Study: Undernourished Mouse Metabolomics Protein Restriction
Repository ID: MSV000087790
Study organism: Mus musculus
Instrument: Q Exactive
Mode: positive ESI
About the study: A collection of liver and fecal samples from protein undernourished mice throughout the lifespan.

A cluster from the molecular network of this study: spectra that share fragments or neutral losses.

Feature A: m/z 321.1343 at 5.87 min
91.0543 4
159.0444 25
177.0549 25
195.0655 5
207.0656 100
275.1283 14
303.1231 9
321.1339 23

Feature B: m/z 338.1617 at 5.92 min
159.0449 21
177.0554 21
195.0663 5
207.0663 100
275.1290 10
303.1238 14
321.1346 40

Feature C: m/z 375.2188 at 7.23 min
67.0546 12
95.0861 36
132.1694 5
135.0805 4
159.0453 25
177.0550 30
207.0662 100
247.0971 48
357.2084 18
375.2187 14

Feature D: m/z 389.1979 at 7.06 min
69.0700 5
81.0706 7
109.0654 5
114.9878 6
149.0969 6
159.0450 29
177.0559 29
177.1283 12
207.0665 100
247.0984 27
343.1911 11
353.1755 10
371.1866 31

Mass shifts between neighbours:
B vs A: delta m/z 17.0274, +H3N
D vs A: delta m/z 68.0636, +C5H8
D vs C: delta m/z 13.9791, +O -H2

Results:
A: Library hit: mycophenolic acid; C17H20O6; [M+H]+; c1(C)c2c(c(O)c(CC=C(C)CCC(=O)O)c1OC)C(=O)OC2.
B: Level 2: mycophenolic acid | C17H20O6 | [M+NH4]+ | COc1c(C)c2c(c(O)c1CC=C(C)CCC(=O)O)C(=O)OC2 Isomers are not excluded.
D: Level 3: C22H28O6 | [M+H]+ | 10-(4-hydroxy-6-methoxy-7-methyl-3-oxo-1H-2-benzofuran-5-yl)-4,8-dimethyldeca-4,8-dienoic acid or isomer | C(=O)(O)CCC(C)=CCCC(C)=CCc1c(O)c2c(c(C)c1OC)COC2=O
C: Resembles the [M+H-H2O]+ spectrum of 10-(4-hydroxy-6-methoxy-7-methyl-3-oxo-1H-2-benzofuran-5-yl)-4,8-dimethyldeca-4,8-dienoic acid (COc1c(C)c2c(c(O)c1CC=C(C)CCC=C(C)CCC(=O)O)C(=O)OC2, m/z 371.1853); the precursor differs by +H4. 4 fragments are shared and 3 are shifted. Ion formula C22H31O5+. The link is tentative.
